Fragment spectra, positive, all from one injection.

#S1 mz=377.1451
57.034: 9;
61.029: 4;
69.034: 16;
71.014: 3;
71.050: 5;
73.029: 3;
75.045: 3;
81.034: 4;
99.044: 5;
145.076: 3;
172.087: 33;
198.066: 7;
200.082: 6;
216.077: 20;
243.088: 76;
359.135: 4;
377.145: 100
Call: Fragments: 243.088 C12H11N4O2+, 172.087 C10H10N3+. Neutral formula C17H20N4O6 ([M+H]+); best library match Riboflavin, SMILES Cc1cc2nc3c(=O)[nH]c(=O)nc-3n(CC(O)C(O)C(O)CO)c2cc1C. Compound class: Organoheterocyclic compounds / Pteridines and derivatives. CE 27.5.

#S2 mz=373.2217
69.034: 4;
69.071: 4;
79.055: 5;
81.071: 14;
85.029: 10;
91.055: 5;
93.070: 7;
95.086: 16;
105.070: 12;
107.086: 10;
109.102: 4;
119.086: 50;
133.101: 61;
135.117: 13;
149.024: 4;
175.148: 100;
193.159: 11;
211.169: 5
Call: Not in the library, but it fragments like Linarionoside B (CC1=C(CCC(C)OC2OC(CO)C(O)C(O)C2O)C(C)(C)CC(O)C1) offset by -2.0157 = -H2. Likely C19H32O7, observed as [M+H]+. The scaffold is a hypothesis. CE 27.5.

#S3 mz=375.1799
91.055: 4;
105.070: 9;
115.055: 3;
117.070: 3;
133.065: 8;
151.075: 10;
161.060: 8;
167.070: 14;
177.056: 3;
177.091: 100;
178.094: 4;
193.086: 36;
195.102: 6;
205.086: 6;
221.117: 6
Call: Assigned ions: 193.086 C11H13O3+, 177.091 C11H13O2+. The ion is C21H27O6+. Confidence 0.97. CE 27.5.

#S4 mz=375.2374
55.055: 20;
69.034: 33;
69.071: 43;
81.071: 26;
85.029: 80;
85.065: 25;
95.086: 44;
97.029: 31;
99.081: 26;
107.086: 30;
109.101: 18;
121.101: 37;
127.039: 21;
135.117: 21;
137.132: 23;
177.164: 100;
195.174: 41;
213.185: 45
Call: The ion is C19H35O7+. Confidence 1.00. CE 27.5.

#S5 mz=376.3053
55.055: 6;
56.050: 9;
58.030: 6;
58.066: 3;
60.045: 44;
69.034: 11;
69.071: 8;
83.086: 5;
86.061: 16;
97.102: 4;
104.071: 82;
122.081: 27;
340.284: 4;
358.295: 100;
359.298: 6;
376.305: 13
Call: Assigned ions: 358.295 C20H40NO4+, 104.071 C4H10NO2+, 60.045 C2H6NO+. Ion C20H42NO5+, likely [M+H]+ of C20H41NO5; structure open. Confidence 0.99. CE 27.5.

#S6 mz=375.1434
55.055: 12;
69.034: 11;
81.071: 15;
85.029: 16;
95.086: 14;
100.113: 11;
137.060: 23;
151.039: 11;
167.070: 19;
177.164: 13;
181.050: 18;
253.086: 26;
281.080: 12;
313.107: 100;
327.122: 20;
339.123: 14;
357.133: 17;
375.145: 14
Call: Peaks explained: 313.107 C18H17O5+, 253.086 C16H13O3+. Ion C20H23O7+, likely [M+H]+ of C20H22O7; structure open. Confidence 0.76. CE 27.5.

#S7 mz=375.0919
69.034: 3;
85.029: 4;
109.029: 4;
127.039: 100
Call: Main product ions: 127.039 C6H7O3+, 85.029 C4H5O2+. The ion is C15H19O11+. Confidence 1.00. CE 27.5.

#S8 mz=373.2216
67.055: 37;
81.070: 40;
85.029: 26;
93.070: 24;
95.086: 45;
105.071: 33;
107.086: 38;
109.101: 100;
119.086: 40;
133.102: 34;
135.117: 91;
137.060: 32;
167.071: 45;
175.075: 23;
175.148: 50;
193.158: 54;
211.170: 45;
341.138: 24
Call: Assigned ions: 193.158 C13H21O+, 135.117 C10H15+, 109.101 C8H13+. Ion C19H33O7+, likely [M+H]+ of C19H32O7; structure open. Confidence 0.84. CE 27.5.

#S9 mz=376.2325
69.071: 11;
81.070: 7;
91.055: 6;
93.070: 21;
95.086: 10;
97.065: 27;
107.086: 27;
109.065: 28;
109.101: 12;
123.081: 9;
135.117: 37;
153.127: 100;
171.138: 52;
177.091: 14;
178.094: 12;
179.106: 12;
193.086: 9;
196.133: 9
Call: Main product ions: 171.138 C10H19O2+, 153.127 C10H17O+, 135.117 C10H15+. Ion formula probably C18H34NO7+. Confidence 0.59. CE 27.5.

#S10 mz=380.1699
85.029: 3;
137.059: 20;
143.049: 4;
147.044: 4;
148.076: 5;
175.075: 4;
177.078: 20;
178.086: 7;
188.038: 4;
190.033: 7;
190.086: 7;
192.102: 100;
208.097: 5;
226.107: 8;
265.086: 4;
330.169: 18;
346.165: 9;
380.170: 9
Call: Assigned ions: 226.107 C11H16NO4+, 192.102 C11H14NO2+, 178.086 C10H12NO2+, 137.059 C8H9O2+. Ion C19H26NO7+, likely [M+H]+ of C19H25NO7; structure open. Confidence 0.77. CE 27.5.

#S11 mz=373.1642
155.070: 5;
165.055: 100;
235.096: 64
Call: Fragments: 235.096 C13H15O4+, 165.055 C9H9O3+. Ion C21H25O6+, likely [M+H]+ of C21H24O6; structure open. Confidence 0.96. CE 27.5.
Structure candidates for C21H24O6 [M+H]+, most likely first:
COc1ccc(C(=O)CC(C)C(=O)c2ccc(OC)c(OC)c2)cc1OC (in silico): 0.18
1,3-bis(3,4-dimethoxyphenyl)-2-ethylpropane-1,3-dione, CCC(C(=O)c1ccc(OC)c(OC)c1)C(=O)c1ccc(OC)c(OC)c1: 0.11
CCC(C(C)=O)c1cc(OC)c(O)cc1C(=O)c1ccc(OC)c(OC)c1: 0.04
none of these: 0.67

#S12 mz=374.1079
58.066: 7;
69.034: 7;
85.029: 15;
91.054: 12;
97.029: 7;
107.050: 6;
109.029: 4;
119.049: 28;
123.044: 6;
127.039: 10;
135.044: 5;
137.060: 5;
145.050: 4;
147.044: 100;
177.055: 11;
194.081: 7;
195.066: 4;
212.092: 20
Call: Fragment formulas: 212.092 C10H14NO4+, 177.055 C10H9O3+, 147.044 C9H7O2+, 119.049 C8H7O+, 91.054 C7H7+, 85.029 C4H5O2+. Ion formula probably C15H20NO10+. Confidence 0.86. CE 27.5.

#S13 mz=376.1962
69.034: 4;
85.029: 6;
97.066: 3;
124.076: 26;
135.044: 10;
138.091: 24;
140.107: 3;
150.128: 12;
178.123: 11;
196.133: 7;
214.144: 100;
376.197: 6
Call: Fragment formulas: 214.144 C11H20NO3+, 150.128 C10H16N+, 138.091 C8H12NO+, 124.076 C7H10NO+. Ion C17H30NO8+, likely [M+H]+ of C17H29NO8; structure open. Confidence 0.95. CE 27.5.

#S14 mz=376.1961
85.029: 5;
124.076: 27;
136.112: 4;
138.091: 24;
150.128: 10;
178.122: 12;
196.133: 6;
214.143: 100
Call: Assigned ions: 214.143 C11H20NO3+, 196.133 C11H18NO2+, 178.122 C11H16NO+, 150.128 C10H16N+, 138.091 C8H12NO+, 124.076 C7H10NO+. Ion C17H30NO8+, likely [M+H]+ of C17H29NO8; structure open. Confidence 0.95. CE 27.5.

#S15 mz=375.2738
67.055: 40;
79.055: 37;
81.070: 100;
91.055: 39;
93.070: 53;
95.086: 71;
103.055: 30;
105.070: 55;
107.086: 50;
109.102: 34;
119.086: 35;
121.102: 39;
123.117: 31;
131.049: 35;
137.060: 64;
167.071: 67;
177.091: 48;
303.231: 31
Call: Fragments: 167.071 C9H11O3+, 95.086 C7H11+, 81.070 C6H9+. Ion C20H39O6+, likely [M+H]+ of C20H38O6; structure open. Confidence 0.90. CE 27.5.

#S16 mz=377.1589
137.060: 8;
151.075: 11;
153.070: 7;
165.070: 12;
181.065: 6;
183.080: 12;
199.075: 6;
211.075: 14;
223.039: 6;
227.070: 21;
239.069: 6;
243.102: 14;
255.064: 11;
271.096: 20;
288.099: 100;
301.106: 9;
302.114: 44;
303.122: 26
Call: Peaks explained: 303.122 C17H19O5+, 271.096 C16H15O4+, 227.070 C14H11O3+, 211.075 C14H11O2+. Ion C20H25O7+, likely [M+H]+ of C20H24O7; structure open. Class: Stilbenes. Confidence 0.94. CE 27.5.

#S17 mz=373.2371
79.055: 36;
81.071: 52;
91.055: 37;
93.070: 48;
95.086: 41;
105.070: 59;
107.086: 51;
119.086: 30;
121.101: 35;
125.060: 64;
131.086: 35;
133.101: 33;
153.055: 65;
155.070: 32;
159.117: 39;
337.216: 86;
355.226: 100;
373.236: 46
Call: The ion is C23H33O4+. Confidence 1.00. CE 27.5.

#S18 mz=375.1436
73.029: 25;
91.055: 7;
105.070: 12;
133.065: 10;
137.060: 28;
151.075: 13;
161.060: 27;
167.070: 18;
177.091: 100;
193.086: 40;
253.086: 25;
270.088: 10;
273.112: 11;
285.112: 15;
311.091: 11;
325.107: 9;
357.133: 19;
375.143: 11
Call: Fragment formulas: 193.086 C11H13O3+, 177.091 C11H13O2+, 137.060 C8H9O2+. The ion is C20H23O7+. Confidence 0.99. CE 27.5.

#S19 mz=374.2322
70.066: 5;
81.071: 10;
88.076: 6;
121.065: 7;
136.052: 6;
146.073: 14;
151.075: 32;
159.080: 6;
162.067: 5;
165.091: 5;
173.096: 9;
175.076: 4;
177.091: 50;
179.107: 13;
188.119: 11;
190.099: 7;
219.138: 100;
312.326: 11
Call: Fragments: 219.138 C14H19O2+, 177.091 C11H13O2+, 151.075 C9H11O2+. Ion C22H32NO4+, likely [M+NH4]+ of C22H28O4; structure open. Confidence 0.99. CE 27.5.
Structure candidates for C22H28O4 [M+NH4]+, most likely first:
CCC1c2cc(OC)c(OC)cc2C(c2ccc(OC)c(OC)c2)C1C: 0.21
CCC(=C(CC)c1ccc(OC)c(OC)c1)c1ccc(OC)c(OC)c1: 0.11
Galbulin, COc1ccc(C2c3cc(OC)c(OC)cc3CC(C)C2C)cc1OC: 0.07
di-O-methylendiandrin A, COc1ccc(C2C(C)C(C)C2c2ccc(OC)c(OC)c2)cc1OC: 0.05
CC=CC(C)C(c1ccc(OC)c(OC)c1)c1ccc(OC)c(OC)c1: 0.04
none of these: 0.52

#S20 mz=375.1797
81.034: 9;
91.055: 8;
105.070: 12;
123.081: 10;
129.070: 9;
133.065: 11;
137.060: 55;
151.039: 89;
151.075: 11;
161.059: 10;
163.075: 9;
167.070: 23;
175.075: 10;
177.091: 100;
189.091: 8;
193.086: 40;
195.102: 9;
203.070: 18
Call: Peaks explained: 203.070 C12H11O3+, 193.086 C11H13O3+, 177.091 C11H13O2+, 167.070 C9H11O3+, 151.039 C8H7O3+, 137.060 C8H9O2+. The ion is C21H27O6+. Confidence 0.97. CE 27.5.

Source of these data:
Species named by the depositors: Cinnamomum camphora
Acquired on: Q Exactive
Dataset: Reference metabolome of Cinnamomum camphora, several tissues, redundant spectra removed
